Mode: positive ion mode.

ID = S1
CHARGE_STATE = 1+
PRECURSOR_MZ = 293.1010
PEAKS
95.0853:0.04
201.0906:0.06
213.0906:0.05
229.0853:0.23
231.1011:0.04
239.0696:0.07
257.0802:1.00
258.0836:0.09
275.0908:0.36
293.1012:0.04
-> [M+H]+ of C15H16O6. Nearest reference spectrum Altenuene, COc1cc(O)c2c(c1)C1=CC(O)C(O)CC1(C)OC2=O; the fit is partial, so an isomer is as likely. Retention 8.2 min.
Peaks: 201.0906 = C13H13O2+ (loss of C2H4O4) | 213.0906 = C14H13O2+ (loss of CH4O4) | 229.0853 = C14H13O3+ (loss of CH2O2 + H2O) | 231.1011 = C14H15O3+ (loss of CH2O3) | 239.0696 = C15H11O3+ (loss of 3 H2O) | 257.0802 = C15H13O4+ (loss of 2 H2O) | 275.0908 = C15H15O5+ (loss of H2O) | 293.1012 = precursor

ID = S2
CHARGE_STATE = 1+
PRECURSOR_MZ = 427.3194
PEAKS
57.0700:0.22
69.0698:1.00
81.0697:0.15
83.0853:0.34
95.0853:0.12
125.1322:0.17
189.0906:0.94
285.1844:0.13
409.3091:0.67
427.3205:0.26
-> Likely formula C28H42O3 ([M+H]+, ion C28H43O3+). Retention 8.2 min.
Peaks: 57.0700 = C4H9+ | 69.0698 = C5H9+ | 81.0697 = C6H9+ | 83.0853 = C6H11+ | 95.0853 = C7H11+ | 125.1322 = C9H17+ | 189.0906 = C12H13O2+ | 285.1844 = C19H25O2+ | 409.3091 = C28H41O2+ (loss of H2O) | 427.3205 = precursor
Possible structures for C28H42O3 [M+H]+ (probability): 5,8-Epidioxyergosta-6,9(11),22-trien-3-ol, CC(C)C(C)C=CC(C)C1CCC2C34C=CC5(CC(O)CCC5(C)C3=CCC12C)OO4: 0.07 | CC(C)C(C)C=CC(C)C1CCC2C3C(=O)C4OC45CC(O)CCC5(C)C3=CCC12C: 0.06 | not listed: 0.87

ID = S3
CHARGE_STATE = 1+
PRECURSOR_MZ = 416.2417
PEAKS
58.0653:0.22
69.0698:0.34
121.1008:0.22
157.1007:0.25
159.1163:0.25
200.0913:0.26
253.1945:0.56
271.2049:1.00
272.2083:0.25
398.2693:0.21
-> Ion formula C24H34NO5+; adduct and structure open. Retention 8.2 min.
Peaks: 58.0653 = C3H8N+ | 69.0698 = C5H9+ | 157.1007 = C12H13+ | 159.1163 = C12H15+ | 200.0913 = C9H14NO4+ | 253.1945 = C19H25+ | 271.2049 = C19H27O+

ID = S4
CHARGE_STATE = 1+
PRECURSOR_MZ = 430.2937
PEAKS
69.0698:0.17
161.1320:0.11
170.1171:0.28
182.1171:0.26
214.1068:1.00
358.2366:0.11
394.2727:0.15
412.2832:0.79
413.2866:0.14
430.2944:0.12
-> Level 2: C26H39NO4 | [M+H]+ | CCC(C)c1c(O)c(C(=O)C2C3C(C)CC(C)CC3C=CC2C2(C)OC2C)c(O)n1C. Retention 8.2 min.
Peaks: 69.0698 = C5H9+ | 161.1320 = C12H17+ | 170.1171 = C9H16NO2+ (*c1c(O)c(C(C)CC)n(C)c1O) | 182.1171 = C10H16NO2+ | 214.1068 = C10H16NO4+ | 358.2366 = C22H32NO3+ (*C1C=CC2CC(C)CC(C)C2C1C(=O)c1c(O)c(C(C)CC)n(C)c1O) | 394.2727 = C26H36NO2+ (loss of 2 H2O) | 412.2832 = C26H38NO3+ (loss of H2O) | 430.2944 = precursor

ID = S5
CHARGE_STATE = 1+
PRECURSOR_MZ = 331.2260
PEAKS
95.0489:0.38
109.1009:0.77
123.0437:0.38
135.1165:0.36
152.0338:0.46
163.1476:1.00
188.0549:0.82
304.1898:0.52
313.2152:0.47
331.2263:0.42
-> Ion formula C21H31O3+; adduct and structure open. Retention 8.2 min.
Peaks: 95.0489 = C6H7O+ | 109.1009 = C8H13+ | 123.0437 = C7H7O2+ | 135.1165 = C10H15+ | 163.1476 = C12H19+ | 313.2152 = C21H29O2+ (loss of H2O) | 331.2263 = precursor

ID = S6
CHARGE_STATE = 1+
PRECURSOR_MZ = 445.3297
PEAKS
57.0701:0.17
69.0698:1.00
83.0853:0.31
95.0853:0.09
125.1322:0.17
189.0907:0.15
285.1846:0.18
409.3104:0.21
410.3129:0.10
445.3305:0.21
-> Ion formula C28H45O4+; adduct and structure open. Retention 8.2 min.
Peaks: 57.0701 = C4H9+ | 69.0698 = C5H9+ | 83.0853 = C6H11+ | 95.0853 = C7H11+ | 125.1322 = C9H17+ | 189.0907 = C12H13O2+ | 285.1846 = C19H25O2+ | 409.3104 = C28H41O2+ (loss of 2 H2O) | 445.3305 = precursor

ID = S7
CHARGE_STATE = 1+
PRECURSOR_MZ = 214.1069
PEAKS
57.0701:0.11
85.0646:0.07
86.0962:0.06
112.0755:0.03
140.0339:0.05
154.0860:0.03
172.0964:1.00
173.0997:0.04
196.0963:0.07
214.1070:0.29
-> Ion formula C10H16NO4+; adduct and structure open. Retention 8.2 min.
Peaks: 57.0701 = C4H9+ | 85.0646 = C5H9O+ | 86.0962 = C5H12N+ | 140.0339 = C6H6NO3+ (loss of C4H10O) | 172.0964 = C8H14NO3+ (loss of C2H2O) | 196.0963 = C10H14NO3+ (loss of H2O) | 214.1070 = precursor

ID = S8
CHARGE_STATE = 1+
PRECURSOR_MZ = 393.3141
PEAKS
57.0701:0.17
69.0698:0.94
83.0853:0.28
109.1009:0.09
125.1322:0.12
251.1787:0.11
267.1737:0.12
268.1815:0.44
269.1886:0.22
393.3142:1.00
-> Ion formula C28H41O+; adduct and structure open. Retention 8.2 min.
Peaks: 57.0701 = C4H9+ | 69.0698 = C5H9+ | 83.0853 = C6H11+ | 109.1009 = C8H13+ | 125.1322 = C9H17+ | 251.1787 = C19H23+ | 267.1737 = C19H23O+ | 268.1815 = C19H24O+• | 269.1886 = C19H25O+ | 393.3142 = precursor

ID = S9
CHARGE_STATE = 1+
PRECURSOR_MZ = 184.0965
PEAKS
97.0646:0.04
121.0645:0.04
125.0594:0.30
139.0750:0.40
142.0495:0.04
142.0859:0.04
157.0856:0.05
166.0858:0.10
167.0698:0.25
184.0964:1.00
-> Likely formula C9H13NO3 ([M+H]+, ion C9H14NO3+). Retention 8.3 min.
Peaks: 97.0646 = C6H9O+ (loss of C3H5NO2) | 121.0645 = C8H9O+ (loss of CH5NO2) | 125.0594 = C7H9O2+ (loss of C2H5NO) | 139.0750 = C8H11O2+ (loss of CH3NO) | 142.0495 = C6H8NO3+ (loss of C3H6) | 142.0859 = C7H12NO2+ (loss of C2H2O) | 157.0856 = C8H13O3+ (loss of HCN) | 166.0858 = C9H12NO2+ (loss of H2O) | 167.0698 = C9H11O3+ (loss of NH3) | 184.0964 = precursor
Possible structures for C9H13NO3 [M+H]+ (probability): 3-Aipta, CC(=O)C1=C(O)C(C(C)C)NC1=O: 0.15 | not listed: 0.85

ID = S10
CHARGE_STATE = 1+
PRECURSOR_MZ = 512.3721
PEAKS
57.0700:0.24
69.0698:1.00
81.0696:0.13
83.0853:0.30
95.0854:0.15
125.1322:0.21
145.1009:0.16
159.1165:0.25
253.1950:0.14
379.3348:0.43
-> Ion formula probably C32H50NO4+. Retention 8.3 min.
Peaks: 57.0700 = C4H9+ | 69.0698 = C5H9+ | 81.0696 = C6H9+ | 83.0853 = C6H11+ | 95.0854 = C7H11+ | 125.1322 = C9H17+ | 145.1009 = C11H13+ | 159.1165 = C12H15+ | 253.1950 = C19H25+ | 379.3348 = C28H43+

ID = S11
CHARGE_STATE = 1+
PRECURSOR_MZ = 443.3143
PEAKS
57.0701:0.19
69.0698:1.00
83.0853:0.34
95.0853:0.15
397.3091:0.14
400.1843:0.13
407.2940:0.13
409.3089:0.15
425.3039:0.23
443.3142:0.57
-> Ion formula C28H43O4+; adduct and structure open. Retention 8.3 min.
Peaks: 57.0701 = C4H9+ | 69.0698 = C5H9+ | 83.0853 = C6H11+ | 95.0853 = C7H11+ | 397.3091 = C27H41O2+ (loss of CH2O2) | 407.2940 = C28H39O2+ (loss of 2 H2O) | 425.3039 = C28H41O3+ (loss of H2O) | 443.3142 = precursor

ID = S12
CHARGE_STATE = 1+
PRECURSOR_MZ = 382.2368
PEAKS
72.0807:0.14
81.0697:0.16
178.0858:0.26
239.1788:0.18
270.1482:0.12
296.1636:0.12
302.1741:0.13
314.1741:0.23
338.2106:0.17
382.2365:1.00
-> Ion formula C24H32NO3+; adduct and structure open. Retention 8.3 min.
Peaks: 72.0807 = C4H10N+ | 81.0697 = C6H9+ | 178.0858 = C10H12NO2+ | 239.1788 = C18H23+ | 270.1482 = C17H20NO2+ | 296.1636 = C19H22NO2+ (loss of C5H10O) | 302.1741 = C18H24NO3+ (loss of C6H8) | 314.1741 = C19H24NO3+ (loss of C5H8) | 338.2106 = C22H28NO2+ (loss of C2H4O) | 382.2365 = precursor

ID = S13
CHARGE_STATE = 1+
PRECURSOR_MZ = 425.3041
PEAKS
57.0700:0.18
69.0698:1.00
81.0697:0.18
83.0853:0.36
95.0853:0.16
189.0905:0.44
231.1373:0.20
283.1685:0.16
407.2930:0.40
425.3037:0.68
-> Ion formula C28H41O3+; adduct and structure open. Retention 8.3 min.
Peaks: 57.0700 = C4H9+ | 69.0698 = C5H9+ | 81.0697 = C6H9+ | 83.0853 = C6H11+ | 95.0853 = C7H11+ | 189.0905 = C12H13O2+ | 231.1373 = C15H19O2+ | 283.1685 = C19H23O2+ | 407.2930 = C28H39O2+ (loss of H2O) | 425.3037 = precursor

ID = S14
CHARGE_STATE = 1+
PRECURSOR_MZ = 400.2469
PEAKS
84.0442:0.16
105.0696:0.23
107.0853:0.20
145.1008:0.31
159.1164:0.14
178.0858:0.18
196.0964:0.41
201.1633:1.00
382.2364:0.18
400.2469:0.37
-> [M+H]+ of C24H33NO4. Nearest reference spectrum Altersetin, CC=CC=CC1C=CC2CC(C)CCC2C1(C)C(O)=C1C(=O)C(C(C)O)N=C1O; the fit is partial, so an isomer is as likely. Could also be CC=CC=CC1C=CC2CC(C)CCC2C1(C)C(=O)c1c(O)[nH]c(C(C)O)c1O. Retention 8.3 min.
Peaks: 84.0442 = C4H6NO+ | 105.0696 = C8H9+ | 107.0853 = C8H11+ | 145.1008 = C11H13+ | 159.1164 = C12H15+ | 178.0858 = C10H12NO2+ | 196.0964 = C10H14NO3+ | 201.1633 = C15H21+ | 382.2364 = C24H32NO3+ (loss of H2O) | 400.2469 = precursor

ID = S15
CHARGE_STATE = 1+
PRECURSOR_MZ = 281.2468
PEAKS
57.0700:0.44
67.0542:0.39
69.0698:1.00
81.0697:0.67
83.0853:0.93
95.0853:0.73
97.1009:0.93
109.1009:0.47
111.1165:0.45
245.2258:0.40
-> Ion formula C18H33O2+; adduct and structure open. Retention 8.3 min.
Peaks: 57.0700 = C4H9+ | 67.0542 = C5H7+ | 69.0698 = C5H9+ | 81.0697 = C6H9+ | 83.0853 = C6H11+ | 95.0853 = C7H11+ | 97.1009 = C7H13+ | 109.1009 = C8H13+ | 111.1165 = C8H15+ | 245.2258 = C18H29+ (loss of 2 H2O)

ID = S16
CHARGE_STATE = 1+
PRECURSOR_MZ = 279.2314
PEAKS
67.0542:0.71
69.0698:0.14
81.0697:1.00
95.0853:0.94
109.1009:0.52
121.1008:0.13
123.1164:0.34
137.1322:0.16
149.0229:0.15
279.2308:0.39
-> Ion formula C18H31O2+; adduct and structure open. Retention 8.3 min.
Peaks: 67.0542 = C5H7+ | 69.0698 = C5H9+ | 81.0697 = C6H9+ | 95.0853 = C7H11+ | 109.1009 = C8H13+ | 123.1164 = C9H15+ | 137.1322 = C10H17+ | 279.2308 = precursor

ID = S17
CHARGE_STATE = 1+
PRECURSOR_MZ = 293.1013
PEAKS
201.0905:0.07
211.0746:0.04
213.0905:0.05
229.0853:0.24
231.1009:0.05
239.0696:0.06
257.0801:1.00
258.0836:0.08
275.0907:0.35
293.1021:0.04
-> Neutral formula C15H16O6 ([M+H]+); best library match Altenuene, SMILES COc1cc(O)c2c(c1)C1=CC(O)C(O)CC1(C)OC2=O. Retention 8.4 min.
Peaks: 201.0905 = C13H13O2+ (loss of C2H4O4) | 211.0746 = C14H11O2+ (loss of CH6O4) | 213.0905 = C14H13O2+ (loss of CH4O4) | 229.0853 = C14H13O3+ (loss of CH2O2 + H2O) | 231.1009 = C14H15O3+ (loss of CH2O3) | 239.0696 = C15H11O3+ (loss of 3 H2O) | 257.0801 = C15H13O4+ (loss of 2 H2O) | 275.0907 = C15H15O5+ (loss of H2O) | 293.1021 = precursor

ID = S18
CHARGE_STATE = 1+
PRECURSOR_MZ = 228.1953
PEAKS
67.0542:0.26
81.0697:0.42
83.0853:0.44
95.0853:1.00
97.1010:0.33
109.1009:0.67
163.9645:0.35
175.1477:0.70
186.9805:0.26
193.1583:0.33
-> Ion formula C13H26NO2+; adduct and structure open. Class: Fatty Acyls. Retention 8.4 min.
Peaks: 67.0542 = C5H7+ | 81.0697 = C6H9+ | 83.0853 = C6H11+ | 95.0853 = C7H11+ | 97.1010 = C7H13+ | 109.1009 = C8H13+ | 175.1477 = C13H19+ (loss of 2 H2O + NH3) | 193.1583 = C13H21O+ (loss of H2O + NH3)

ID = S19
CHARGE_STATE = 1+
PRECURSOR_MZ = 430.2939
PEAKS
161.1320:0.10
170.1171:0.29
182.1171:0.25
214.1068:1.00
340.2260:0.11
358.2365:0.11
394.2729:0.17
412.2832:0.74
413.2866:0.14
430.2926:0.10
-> C26H39NO4, [M+H]+, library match (level 2). SMILES CCC(C)c1c(O)c(C(=O)C2C3C(C)CC(C)CC3C=CC2C2(C)OC2C)c(O)n1C. Retention 8.4 min.
Peaks: 161.1320 = C12H17+ | 170.1171 = C9H16NO2+ (*c1c(O)c(C(C)CC)n(C)c1O) | 182.1171 = C10H16NO2+ | 214.1068 = C10H16NO4+ | 340.2260 = C22H30NO2+ (loss of C4H10O2) | 358.2365 = C22H32NO3+ (*C1C=CC2CC(C)CC(C)C2C1C(=O)c1c(O)c(C(C)CC)n(C)c1O) | 394.2729 = C26H36NO2+ (loss of 2 H2O) | 412.2832 = C26H38NO3+ (loss of H2O) | 430.2926 = precursor

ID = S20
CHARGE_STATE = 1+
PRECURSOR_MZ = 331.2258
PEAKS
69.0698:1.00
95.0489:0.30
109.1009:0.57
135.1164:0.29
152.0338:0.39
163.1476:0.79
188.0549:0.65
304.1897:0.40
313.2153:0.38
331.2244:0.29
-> Ion formula C21H31O3+; adduct and structure open. Retention 8.4 min.
Peaks: 69.0698 = C5H9+ | 95.0489 = C6H7O+ | 109.1009 = C8H13+ | 135.1164 = C10H15+ | 163.1476 = C12H19+ | 313.2153 = C21H29O2+ (loss of H2O) | 331.2244 = precursor

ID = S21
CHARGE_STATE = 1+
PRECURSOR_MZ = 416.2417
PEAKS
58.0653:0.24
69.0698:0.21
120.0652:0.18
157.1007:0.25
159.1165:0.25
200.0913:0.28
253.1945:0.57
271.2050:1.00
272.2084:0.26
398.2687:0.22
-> Ion formula C24H34NO5+; adduct and structure open. Retention 8.4 min.
Peaks: 58.0653 = C3H8N+ | 69.0698 = C5H9+ | 120.0652 = C4H10NO3+ | 157.1007 = C12H13+ | 159.1165 = C12H15+ | 200.0913 = C9H14NO4+ | 253.1945 = C19H25+ | 271.2050 = C19H27O+

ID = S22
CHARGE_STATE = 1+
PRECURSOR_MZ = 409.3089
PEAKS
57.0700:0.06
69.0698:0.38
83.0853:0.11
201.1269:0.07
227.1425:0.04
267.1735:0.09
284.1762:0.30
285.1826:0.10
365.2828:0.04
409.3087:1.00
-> Ion formula probably C28H41O2+. Retention 8.4 min.
Peaks: 57.0700 = C4H9+ | 69.0698 = C5H9+ | 83.0853 = C6H11+ | 201.1269 = C14H17O+ | 227.1425 = C16H19O+ | 267.1735 = C19H23O+ | 284.1762 = C19H24O2+• | 365.2828 = C26H37O+ (loss of C2H4O) | 409.3087 = precursor

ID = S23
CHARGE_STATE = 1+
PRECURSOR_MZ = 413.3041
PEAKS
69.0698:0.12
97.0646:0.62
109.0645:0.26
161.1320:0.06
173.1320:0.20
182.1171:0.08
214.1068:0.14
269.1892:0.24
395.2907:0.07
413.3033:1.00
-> Ion formula probably C27H41O3+. Retention 8.4 min.
Peaks: 69.0698 = C5H9+ | 97.0646 = C6H9O+ | 109.0645 = C7H9O+ | 161.1320 = C12H17+ | 173.1320 = C13H17+ | 269.1892 = C19H25O+ | 413.3033 = precursor
Possible structures for C27H40O3 [M+H]+ (probability): spirost-4-en-3-one, CC1CCC2(OC1)OC1CC3C4CCC5=CC(=O)CCC5(C)C4CCC3(C)C1C2C: 0.44 | not listed: 0.56

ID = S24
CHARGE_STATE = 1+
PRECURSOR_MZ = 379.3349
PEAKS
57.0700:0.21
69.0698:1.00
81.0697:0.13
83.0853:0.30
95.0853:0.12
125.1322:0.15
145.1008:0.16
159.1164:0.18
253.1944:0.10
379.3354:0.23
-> Ion formula C28H43+; adduct and structure open. Retention 8.4 min.
Peaks: 57.0700 = C4H9+ | 69.0698 = C5H9+ | 81.0697 = C6H9+ | 83.0853 = C6H11+ | 95.0853 = C7H11+ | 125.1322 = C9H17+ | 145.1008 = C11H13+ | 159.1164 = C12H15+ | 253.1944 = C19H25+ | 379.3354 = precursor
Possible structures (probability): Ergosterol, CC(C)C(C)C=CC(C)C1CCC2C3=CC=C4CC(O)CCC4(C)C3CCC21C as [M+H-H2O]+: 0.26 | CC(C)C(C)C=CC(C)C1CCC2C3C(O)C=C4CC(O)CCC4(C)C3CCC12C as [M+H-2H2O]+: 0.08 | CC1=C(C=CC2=CCCC3(C)C2CCC3C(C)C=CC(C)C(C)C)CC(O)CC1 as [M+H-H2O]+: 0.04 | ergosta-7,22-diene-3beta,6beta-diol, CC(C)C(C)C=CC(C)C1CCC2C3=CC(O)C4CC(O)CCC4(C)C3CCC21C as [M+H-2H2O]+: 0.03 | not listed: 0.59

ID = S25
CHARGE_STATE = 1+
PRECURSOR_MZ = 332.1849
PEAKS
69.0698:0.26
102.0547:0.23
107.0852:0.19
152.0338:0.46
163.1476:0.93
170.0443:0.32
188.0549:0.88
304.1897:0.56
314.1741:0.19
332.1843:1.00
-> Ion formula C19H26NO4+; adduct and structure open. Retention 8.4 min.
Peaks: 69.0698 = C5H9+ | 102.0547 = C4H8NO2+ | 107.0852 = C8H11+ | 152.0338 = C7H6NO3+ | 163.1476 = C12H19+ | 170.0443 = C7H8NO4+ | 304.1897 = C18H26NO3+ (loss of CO) | 314.1741 = C19H24NO3+ (loss of H2O) | 332.1843 = precursor

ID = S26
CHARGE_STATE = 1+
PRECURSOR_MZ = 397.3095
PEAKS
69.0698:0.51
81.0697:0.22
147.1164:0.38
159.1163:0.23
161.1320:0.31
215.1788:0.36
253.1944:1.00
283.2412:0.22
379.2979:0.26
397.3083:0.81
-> Ion formula C27H41O2+; adduct and structure open. Retention 8.4 min.
Peaks: 69.0698 = C5H9+ | 81.0697 = C6H9+ | 147.1164 = C11H15+ | 159.1163 = C12H15+ | 161.1320 = C12H17+ | 215.1788 = C16H23+ | 253.1944 = C19H25+ | 283.2412 = C21H31+ | 379.2979 = C27H39O+ (loss of H2O) | 397.3083 = precursor

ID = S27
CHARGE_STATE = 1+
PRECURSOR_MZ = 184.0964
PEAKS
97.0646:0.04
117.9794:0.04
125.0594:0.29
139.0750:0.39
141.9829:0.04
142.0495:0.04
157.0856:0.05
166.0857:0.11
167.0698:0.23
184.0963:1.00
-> Likely formula C9H13NO3 ([M+H]+, ion C9H14NO3+). Retention 8.4 min.
Peaks: 97.0646 = C6H9O+ (loss of C3H5NO2) | 125.0594 = C7H9O2+ (loss of C2H5NO) | 139.0750 = C8H11O2+ (loss of CH3NO) | 142.0495 = C6H8NO3+ (loss of C3H6) | 157.0856 = C8H13O3+ (loss of HCN) | 166.0857 = C9H12NO2+ (loss of H2O) | 167.0698 = C9H11O3+ (loss of NH3) | 184.0963 = precursor
Possible structures for C9H13NO3 [M+H]+ (probability): 3-Aipta, CC(=O)C1=C(O)C(C(C)C)NC1=O: 0.15 | not listed: 0.85

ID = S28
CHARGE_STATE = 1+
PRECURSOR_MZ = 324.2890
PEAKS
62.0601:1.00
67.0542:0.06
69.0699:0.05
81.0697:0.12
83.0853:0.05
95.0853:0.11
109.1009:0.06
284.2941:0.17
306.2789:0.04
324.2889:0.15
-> [M+H]+ of NAE 18:2, C20H37NO2. Retention 8.5 min.
Peaks: 62.0601 = C2H8NO+ | 67.0542 = C5H7+ | 69.0699 = C5H9+ | 81.0697 = C6H9+ | 83.0853 = C6H11+ | 95.0853 = C7H11+ | 109.1009 = C8H13+ | 324.2889 = precursor

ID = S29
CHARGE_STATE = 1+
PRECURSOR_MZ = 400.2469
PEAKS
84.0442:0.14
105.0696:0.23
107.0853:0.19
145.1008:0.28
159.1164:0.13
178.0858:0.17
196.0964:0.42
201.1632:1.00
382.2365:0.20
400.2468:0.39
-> Formula C24H33NO4, ion [M+H]+. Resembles Altersetin (C1(C)CCC2C(C=CC(C=CC=CC)C2(C)C(O)=C2C(=O)C(C(C)O)N=C2O)C1) but not peak for peak; possibly an isomer. Ambiguous: CC=CC=CC1C=CC2CC(C)CCC2C1(C)C(=O)c1c(O)[nH]c(C(C)O)c1O fits too. Retention 8.5 min.
Peaks: 84.0442 = C4H6NO+ | 105.0696 = C8H9+ | 107.0853 = C8H11+ | 145.1008 = C11H13+ | 159.1164 = C12H15+ | 178.0858 = C10H12NO2+ | 196.0964 = C10H14NO3+ | 201.1632 = C15H21+ | 382.2365 = C24H32NO3+ (loss of H2O) | 400.2468 = precursor

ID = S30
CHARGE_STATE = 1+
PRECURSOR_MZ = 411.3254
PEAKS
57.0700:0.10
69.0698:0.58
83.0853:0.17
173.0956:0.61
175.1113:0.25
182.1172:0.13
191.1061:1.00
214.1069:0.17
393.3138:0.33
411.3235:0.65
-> Ion formula C28H43O2+; adduct and structure open. Retention 8.5 min.
Peaks: 57.0700 = C4H9+ | 69.0698 = C5H9+ | 83.0853 = C6H11+ | 173.0956 = C12H13O+ | 175.1113 = C12H15O+ | 191.1061 = C12H15O2+ | 393.3138 = C28H41O+ (loss of H2O) | 411.3235 = precursor

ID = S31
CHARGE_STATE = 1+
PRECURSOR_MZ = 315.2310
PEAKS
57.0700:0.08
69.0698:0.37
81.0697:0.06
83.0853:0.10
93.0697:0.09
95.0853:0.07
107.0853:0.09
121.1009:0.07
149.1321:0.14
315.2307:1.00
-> Ion formula C21H31O2+; adduct and structure open. Retention 8.5 min.
Peaks: 57.0700 = C4H9+ | 69.0698 = C5H9+ | 81.0697 = C6H9+ | 83.0853 = C6H11+ | 93.0697 = C7H9+ | 95.0853 = C7H11+ | 107.0853 = C8H11+ | 149.1321 = C11H17+ | 315.2307 = precursor

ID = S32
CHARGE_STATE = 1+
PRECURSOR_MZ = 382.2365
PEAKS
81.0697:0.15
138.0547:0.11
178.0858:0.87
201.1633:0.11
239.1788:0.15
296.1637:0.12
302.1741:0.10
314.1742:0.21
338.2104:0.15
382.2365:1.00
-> Ion formula C24H32NO3+; adduct and structure open. Retention 8.5 min.
Peaks: 81.0697 = C6H9+ | 138.0547 = C7H8NO2+ | 178.0858 = C10H12NO2+ | 201.1633 = C15H21+ | 239.1788 = C18H23+ | 296.1637 = C19H22NO2+ (loss of C5H10O) | 302.1741 = C18H24NO3+ (loss of C6H8) | 314.1742 = C19H24NO3+ (loss of C5H8) | 338.2104 = C22H28NO2+ (loss of C2H4O) | 382.2365 = precursor

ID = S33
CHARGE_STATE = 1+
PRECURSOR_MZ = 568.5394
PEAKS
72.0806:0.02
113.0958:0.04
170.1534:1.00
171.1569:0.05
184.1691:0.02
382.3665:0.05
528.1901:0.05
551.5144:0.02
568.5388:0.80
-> Ion C34H70N3O3+; neutral C34H69N3O3, RDBE 2; structure open. Retention 8.5 min.
Peaks: 113.0958 = C7H13O+ | 170.1534 = C10H20NO+ | 382.3665 = C24H48NO2+ | 568.5388 = precursor

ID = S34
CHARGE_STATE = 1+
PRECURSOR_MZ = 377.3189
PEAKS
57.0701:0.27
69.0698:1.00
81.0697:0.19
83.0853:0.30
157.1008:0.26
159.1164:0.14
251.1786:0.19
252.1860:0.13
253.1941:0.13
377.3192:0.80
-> Ion formula C28H41+; adduct and structure open. Retention 8.5 min.
Peaks: 57.0701 = C4H9+ | 69.0698 = C5H9+ | 81.0697 = C6H9+ | 83.0853 = C6H11+ | 157.1008 = C12H13+ | 159.1164 = C12H15+ | 251.1786 = C19H23+ | 252.1860 = C19H24+• | 253.1941 = C19H25+ | 377.3192 = precursor

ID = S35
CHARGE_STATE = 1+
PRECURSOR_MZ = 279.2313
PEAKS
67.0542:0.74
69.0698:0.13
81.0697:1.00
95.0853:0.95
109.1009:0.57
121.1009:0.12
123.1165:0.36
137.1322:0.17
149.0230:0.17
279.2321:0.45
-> Ion formula C18H31O2+; adduct and structure open. Retention 8.5 min.
Peaks: 67.0542 = C5H7+ | 69.0698 = C5H9+ | 81.0697 = C6H9+ | 95.0853 = C7H11+ | 109.1009 = C8H13+ | 123.1165 = C9H15+ | 137.1322 = C10H17+ | 279.2321 = precursor

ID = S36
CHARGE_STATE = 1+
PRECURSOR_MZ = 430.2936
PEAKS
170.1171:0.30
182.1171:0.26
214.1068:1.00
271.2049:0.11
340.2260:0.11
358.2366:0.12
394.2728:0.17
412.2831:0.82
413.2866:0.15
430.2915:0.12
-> Level 2: C26H39NO4 | [M+H]+ | CCC(C)c1c(O)c(C(=O)C2C3C(C)CC(C)CC3C=CC2C2(C)OC2C)c(O)n1C. Retention 8.6 min.
Peaks: 170.1171 = C9H16NO2+ (*c1c(O)c(C(C)CC)n(C)c1O) | 182.1171 = C10H16NO2+ | 214.1068 = C10H16NO4+ | 340.2260 = C22H30NO2+ (loss of C4H10O2) | 358.2366 = C22H32NO3+ (*C1C=CC2CC(C)CC(C)C2C1C(=O)c1c(O)c(C(C)CC)n(C)c1O) | 394.2728 = C26H36NO2+ (loss of 2 H2O) | 412.2831 = C26H38NO3+ (loss of H2O) | 430.2915 = precursor

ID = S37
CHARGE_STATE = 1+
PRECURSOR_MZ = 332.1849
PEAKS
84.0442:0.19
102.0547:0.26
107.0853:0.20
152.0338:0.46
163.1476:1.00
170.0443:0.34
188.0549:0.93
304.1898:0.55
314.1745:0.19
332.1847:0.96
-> Ion formula C19H26NO4+; adduct and structure open. Retention 8.6 min.
Peaks: 84.0442 = C4H6NO+ | 102.0547 = C4H8NO2+ | 107.0853 = C8H11+ | 152.0338 = C7H6NO3+ | 163.1476 = C12H19+ | 170.0443 = C7H8NO4+ | 304.1898 = C18H26NO3+ (loss of CO) | 314.1745 = C19H24NO3+ (loss of H2O) | 332.1847 = precursor

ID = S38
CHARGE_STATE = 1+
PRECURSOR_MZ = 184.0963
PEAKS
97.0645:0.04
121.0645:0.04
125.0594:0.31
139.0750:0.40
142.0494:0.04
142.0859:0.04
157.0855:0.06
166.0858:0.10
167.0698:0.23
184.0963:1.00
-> Likely formula C9H13NO3 ([M+H]+, ion C9H14NO3+). Retention 8.6 min.
Peaks: 97.0645 = C6H9O+ (loss of C3H5NO2) | 121.0645 = C8H9O+ (loss of CH5NO2) | 125.0594 = C7H9O2+ (loss of C2H5NO) | 139.0750 = C8H11O2+ (loss of CH3NO) | 142.0494 = C6H8NO3+ (loss of C3H6) | 142.0859 = C7H12NO2+ (loss of C2H2O) | 157.0855 = C8H13O3+ (loss of HCN) | 166.0858 = C9H12NO2+ (loss of H2O) | 167.0698 = C9H11O3+ (loss of NH3) | 184.0963 = precursor
Possible structures for C9H13NO3 [M+H]+ (probability): 3-Aipta, CC(=O)C1=C(O)C(C(C)C)NC1=O: 0.15 | not listed: 0.85

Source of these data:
Species: Alternaria
Mass spectrometer: Q Exactive
Sample: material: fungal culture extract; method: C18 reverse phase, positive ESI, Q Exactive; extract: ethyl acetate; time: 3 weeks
Data set: Chemical and Genetic Fungal Diversity
Tags: LCMS, ALTERNARIA
